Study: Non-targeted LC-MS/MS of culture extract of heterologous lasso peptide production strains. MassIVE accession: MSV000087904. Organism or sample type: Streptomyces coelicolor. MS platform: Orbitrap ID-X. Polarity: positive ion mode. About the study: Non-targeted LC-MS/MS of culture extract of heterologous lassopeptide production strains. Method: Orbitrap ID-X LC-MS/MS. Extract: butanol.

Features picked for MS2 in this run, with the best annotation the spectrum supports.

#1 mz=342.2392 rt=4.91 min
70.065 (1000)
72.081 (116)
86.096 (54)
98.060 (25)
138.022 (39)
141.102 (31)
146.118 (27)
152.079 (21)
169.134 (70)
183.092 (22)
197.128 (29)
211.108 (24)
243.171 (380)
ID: C17H32N3O4+; most likely C17H31N3O4 as [M+H]+. No structure assigned.

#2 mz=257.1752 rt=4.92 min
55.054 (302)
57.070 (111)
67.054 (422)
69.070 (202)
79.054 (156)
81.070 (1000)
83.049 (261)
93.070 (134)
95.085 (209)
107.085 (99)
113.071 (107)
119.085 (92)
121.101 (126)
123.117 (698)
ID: Peaks explained: 123.117 C9H15+, 81.070 C6H9+, 67.054 C5H7+, 55.054 C4H7+. C14H25O4+; most likely C14H24O4 as [M+H]+. No structure assigned.

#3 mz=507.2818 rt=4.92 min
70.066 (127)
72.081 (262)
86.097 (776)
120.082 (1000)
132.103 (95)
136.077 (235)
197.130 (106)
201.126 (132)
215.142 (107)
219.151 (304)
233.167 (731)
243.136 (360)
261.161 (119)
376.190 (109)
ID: Assigned ions: 120.082 C8H10N+, 86.097 C5H12N+, 72.081 C4H10N+. C25H39N4O7+; most likely C25H38N4O7 as [M+H]+. No structure assigned.

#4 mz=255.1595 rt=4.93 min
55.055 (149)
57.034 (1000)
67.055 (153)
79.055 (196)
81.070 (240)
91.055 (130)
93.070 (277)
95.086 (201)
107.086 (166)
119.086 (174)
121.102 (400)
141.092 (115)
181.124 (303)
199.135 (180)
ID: Composition C14H23O4+; not identified further.

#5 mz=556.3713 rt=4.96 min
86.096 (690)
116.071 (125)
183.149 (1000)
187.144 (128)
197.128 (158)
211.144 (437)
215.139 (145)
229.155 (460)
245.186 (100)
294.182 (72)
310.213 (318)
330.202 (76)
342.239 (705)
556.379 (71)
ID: C27H50N5O7+; most likely C27H49N5O7 as [M+H]+. No structure assigned.

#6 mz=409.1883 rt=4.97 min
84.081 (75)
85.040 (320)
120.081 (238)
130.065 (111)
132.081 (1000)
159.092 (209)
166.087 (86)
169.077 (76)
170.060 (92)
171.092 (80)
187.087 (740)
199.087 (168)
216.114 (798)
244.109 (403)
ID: Fragments: 244.109 C13H14N3O2+, 216.114 C12H14N3O+, 187.087 C11H11N2O+, 132.081 C9H10N+. Composition C22H25N4O4+; not identified further. Class: Carboxylic acids and derivatives.

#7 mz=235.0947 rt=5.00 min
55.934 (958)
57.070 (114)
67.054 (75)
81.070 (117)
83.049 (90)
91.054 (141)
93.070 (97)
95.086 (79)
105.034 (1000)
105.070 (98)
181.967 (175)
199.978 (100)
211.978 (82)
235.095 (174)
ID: Composition C11H16NaO4+; not identified further. Another ion of the same compound would help confirm this.

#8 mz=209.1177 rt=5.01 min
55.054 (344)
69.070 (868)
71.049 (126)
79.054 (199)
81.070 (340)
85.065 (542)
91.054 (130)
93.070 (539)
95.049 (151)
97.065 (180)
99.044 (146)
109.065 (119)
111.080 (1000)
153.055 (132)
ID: Assigned ions: 111.080 C7H11O+, 93.070 C7H9+, 85.065 C5H9O+, 69.070 C5H9+. Composition C12H17O3+; not identified further.

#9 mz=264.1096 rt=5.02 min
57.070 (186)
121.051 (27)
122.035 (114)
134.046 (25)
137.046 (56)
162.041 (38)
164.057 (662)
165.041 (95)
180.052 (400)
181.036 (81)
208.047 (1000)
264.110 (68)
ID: C11H14N5O3+; most likely C11H13N5O3 as [M+H]+. No structure assigned. Class: Pteridines and derivatives.

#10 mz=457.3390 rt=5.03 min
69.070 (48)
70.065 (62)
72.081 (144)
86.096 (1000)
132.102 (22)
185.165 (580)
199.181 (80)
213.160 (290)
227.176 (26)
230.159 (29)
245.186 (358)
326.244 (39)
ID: C23H45N4O5+; most likely C23H44N4O5 as [M+H]+. No structure assigned.

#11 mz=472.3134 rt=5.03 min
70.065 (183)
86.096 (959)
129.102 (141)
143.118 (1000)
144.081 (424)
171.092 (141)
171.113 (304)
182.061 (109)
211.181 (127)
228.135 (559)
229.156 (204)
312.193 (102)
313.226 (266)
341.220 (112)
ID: C22H42N5O6+; most likely C22H41N5O6 as [M+H]+. No structure assigned.

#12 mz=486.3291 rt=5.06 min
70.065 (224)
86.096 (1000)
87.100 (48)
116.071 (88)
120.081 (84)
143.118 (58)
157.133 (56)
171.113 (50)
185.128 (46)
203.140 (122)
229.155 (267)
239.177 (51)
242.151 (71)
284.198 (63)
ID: C23H44N5O6+; most likely C23H43N5O6 as [M+H]+. No structure assigned.

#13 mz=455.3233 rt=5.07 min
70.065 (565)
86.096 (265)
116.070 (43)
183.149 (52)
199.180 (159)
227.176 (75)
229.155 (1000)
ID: Composition C23H43N4O5+; not identified further. Class: Polypeptides.

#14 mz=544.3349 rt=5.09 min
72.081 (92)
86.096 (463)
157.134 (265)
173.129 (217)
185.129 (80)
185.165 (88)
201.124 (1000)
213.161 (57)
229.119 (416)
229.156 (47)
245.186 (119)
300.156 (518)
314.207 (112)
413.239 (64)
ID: Assigned ions: 300.156 C13H22N3O5+, 229.119 C10H17N2O4+, 201.124 C9H17N2O3+, 173.129 C8H17N2O2+, 157.134 C8H17N2O+, 86.096 C5H12N+. C25H46N5O8+; most likely C25H45N5O8 as [M+H]+. No structure assigned.

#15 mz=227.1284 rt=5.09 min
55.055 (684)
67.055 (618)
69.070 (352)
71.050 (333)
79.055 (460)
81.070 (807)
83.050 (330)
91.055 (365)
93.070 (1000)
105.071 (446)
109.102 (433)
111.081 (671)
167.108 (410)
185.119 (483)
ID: Fragment formulas: 111.081 C7H11O+, 93.070 C7H9+, 81.070 C6H9+, 79.055 C6H7+, 67.055 C5H7+, 55.055 C4H7+. C12H19O4+; most likely C12H18O4 as [M+H]+. No structure assigned.

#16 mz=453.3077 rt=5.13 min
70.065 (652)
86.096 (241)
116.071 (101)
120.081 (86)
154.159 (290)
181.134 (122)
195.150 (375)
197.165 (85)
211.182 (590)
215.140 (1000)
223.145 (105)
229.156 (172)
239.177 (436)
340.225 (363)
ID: Fragment formulas: 215.140 C10H19N2O3+, 195.150 C11H19N2O+, 70.065 C4H8N+. C23H41N4O5+; most likely C23H40N4O5 as [M+H]+. No structure assigned.

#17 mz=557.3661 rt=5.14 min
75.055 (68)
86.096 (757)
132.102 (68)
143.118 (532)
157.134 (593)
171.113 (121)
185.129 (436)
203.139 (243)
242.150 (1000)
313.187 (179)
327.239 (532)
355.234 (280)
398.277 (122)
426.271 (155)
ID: C26H49N6O7+; most likely C26H48N6O7 as [M+H]+. No structure assigned.

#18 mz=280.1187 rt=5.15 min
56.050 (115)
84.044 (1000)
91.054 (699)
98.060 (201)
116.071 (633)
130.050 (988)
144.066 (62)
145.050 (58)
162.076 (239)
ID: C14H18NO5+; most likely C14H17NO5 as [M+H]+. No structure assigned. Class: Carboxylic acids and derivatives.
Ranked candidates for C14H17NO5 [M+H]+: 5-methoxy-5-oxo-2-[(2-phenylacetyl)amino]pentanoic acid, COC(=O)CCC(NC(=O)Cc1ccccc1)C(=O)O: 0.10; 2-[(2-phenylacetyl)amino]hexanedioic acid, O=C(O)CCCC(NC(=O)Cc1ccccc1)C(=O)O: 0.06; not listed: 0.84

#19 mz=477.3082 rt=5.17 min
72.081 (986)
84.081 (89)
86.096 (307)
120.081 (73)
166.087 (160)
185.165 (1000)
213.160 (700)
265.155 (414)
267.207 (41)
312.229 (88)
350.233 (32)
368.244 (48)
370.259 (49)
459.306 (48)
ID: C25H41N4O5+; most likely C25H40N4O5 as [M+H]+. No structure assigned. Class: Polypeptides.
Ranked candidates for C25H40N4O5 [M+H]+: CCC(C)C(N)C(=O)NC(C(=O)NC(C(=O)NC(Cc1ccccc1)C(=O)O)C(C)C)C(C)C (in silico): 0.19; CC(C)CC(N)C(=O)NC(C(=O)NC(C(=O)NC(Cc1ccccc1)C(=O)O)C(C)C)C(C)C (in silico): 0.03; not listed: 0.78

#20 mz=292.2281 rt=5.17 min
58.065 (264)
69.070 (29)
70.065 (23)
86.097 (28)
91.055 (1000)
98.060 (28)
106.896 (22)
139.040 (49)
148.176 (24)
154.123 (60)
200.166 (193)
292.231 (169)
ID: Peaks explained: 91.055 C7H7+, 58.065 C3H8N+. C18H30NO2+; most likely C18H30NO2 as [M]+. No structure assigned. Class: Benzene and substituted derivatives.
Ranked candidates for C18H30NO2 [M]+: C[N+](C)(CCCCCCCCC(=O)O)Cc1ccccc1 (in silico): 0.13; not listed: 0.87

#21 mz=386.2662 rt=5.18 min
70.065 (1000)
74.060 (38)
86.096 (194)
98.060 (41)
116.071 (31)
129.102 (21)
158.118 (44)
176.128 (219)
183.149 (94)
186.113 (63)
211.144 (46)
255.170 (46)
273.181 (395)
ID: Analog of diprotin A (CCC(C)C(N)C(=O)N1CCCC1C(=O)NC(C(=O)O)C(C)CC); mass difference +44.0262, +C2H4O. (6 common, 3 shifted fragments) So [M+H]+ of C19H35N3O5. Treat the relationship as a lead only.

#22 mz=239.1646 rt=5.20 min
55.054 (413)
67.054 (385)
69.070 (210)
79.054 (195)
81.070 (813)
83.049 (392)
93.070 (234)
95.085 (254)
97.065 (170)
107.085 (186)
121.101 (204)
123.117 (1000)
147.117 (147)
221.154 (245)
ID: Composition C14H23O3+; not identified further.

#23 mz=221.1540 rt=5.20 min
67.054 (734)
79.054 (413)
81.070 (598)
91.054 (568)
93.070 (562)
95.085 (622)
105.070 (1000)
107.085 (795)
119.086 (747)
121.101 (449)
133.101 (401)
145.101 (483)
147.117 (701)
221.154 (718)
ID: Composition C14H21O2+; not identified further.

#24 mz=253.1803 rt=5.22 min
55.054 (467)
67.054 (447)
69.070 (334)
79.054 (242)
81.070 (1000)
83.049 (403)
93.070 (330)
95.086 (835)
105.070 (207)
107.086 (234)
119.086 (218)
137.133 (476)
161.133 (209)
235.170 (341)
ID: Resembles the [M+H]+ spectrum of b-Caryophyllene oxide (C=C1CCC2OC2(C)CCC2C1CC2(C)C, m/z 221.1900); the precursor differs by +O2. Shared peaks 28, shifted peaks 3. Ion C15H25O3+, neutral C15H24O3. Reads as two more oxygens. The formula is firmer than the structure.

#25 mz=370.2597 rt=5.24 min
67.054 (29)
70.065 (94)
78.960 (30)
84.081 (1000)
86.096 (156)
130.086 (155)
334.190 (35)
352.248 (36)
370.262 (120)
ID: Composition C20H36NO5+; not identified further. Class: Carboxylic acids and derivatives.

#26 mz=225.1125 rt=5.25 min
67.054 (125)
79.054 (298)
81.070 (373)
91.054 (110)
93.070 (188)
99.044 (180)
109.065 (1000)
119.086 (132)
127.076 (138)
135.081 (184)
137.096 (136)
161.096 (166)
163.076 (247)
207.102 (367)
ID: Peaks explained: 109.065 C7H9O+, 81.070 C6H9+. C12H17O4+; most likely C12H16O4 as [M+H]+. No structure assigned.

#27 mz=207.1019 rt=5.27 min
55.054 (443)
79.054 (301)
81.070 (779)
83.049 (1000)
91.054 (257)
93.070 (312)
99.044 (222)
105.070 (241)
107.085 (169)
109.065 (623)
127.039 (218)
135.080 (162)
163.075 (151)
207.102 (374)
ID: Composition C12H15O3+; not identified further. Co-elutes with 26, which gives this ion as a fragment: possibly formed in the source.

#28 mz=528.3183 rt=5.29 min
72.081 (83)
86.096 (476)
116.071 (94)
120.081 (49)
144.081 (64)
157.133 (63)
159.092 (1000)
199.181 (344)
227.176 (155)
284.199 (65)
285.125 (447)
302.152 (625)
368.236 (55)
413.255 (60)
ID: Fragment formulas: 227.176 C12H23N2O2+, 199.181 C11H23N2O+, 159.092 C10H11N2+, 86.096 C5H12N+. C28H42N5O5+; most likely C28H41N5O5 as [M+H]+. No structure assigned.

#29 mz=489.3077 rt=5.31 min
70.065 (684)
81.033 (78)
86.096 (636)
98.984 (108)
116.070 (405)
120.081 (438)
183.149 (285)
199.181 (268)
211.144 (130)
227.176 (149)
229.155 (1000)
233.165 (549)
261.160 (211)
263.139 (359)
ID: C26H41N4O5+; most likely C26H40N4O5 as [M+H]+. No structure assigned. Class: Polypeptides.

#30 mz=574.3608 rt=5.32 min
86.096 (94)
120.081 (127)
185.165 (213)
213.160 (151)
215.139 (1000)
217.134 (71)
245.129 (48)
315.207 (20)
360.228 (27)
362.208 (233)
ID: C30H48N5O6+; most likely C30H47N5O6 as [M+H]+. No structure assigned. Class: Polypeptides.

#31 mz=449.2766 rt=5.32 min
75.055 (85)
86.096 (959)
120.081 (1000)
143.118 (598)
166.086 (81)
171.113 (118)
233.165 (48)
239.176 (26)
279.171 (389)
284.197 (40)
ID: Fragment formulas: 120.081 C8H10N+, 86.096 C5H12N+. C23H37N4O5+; most likely C23H36N4O5 as [M+H]+. No structure assigned. Class: Polypeptides.

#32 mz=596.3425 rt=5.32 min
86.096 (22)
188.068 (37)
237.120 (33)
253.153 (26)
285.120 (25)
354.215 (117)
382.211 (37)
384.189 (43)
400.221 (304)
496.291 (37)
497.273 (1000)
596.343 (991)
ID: C30H47N5NaO6+; most likely C30H47N5O6 as [M+Na]+. No structure assigned.

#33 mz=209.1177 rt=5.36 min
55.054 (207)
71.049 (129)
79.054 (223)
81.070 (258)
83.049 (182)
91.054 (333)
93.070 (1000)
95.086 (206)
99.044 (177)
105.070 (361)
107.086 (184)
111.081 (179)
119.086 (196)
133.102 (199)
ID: Composition C12H17O3+; not identified further.
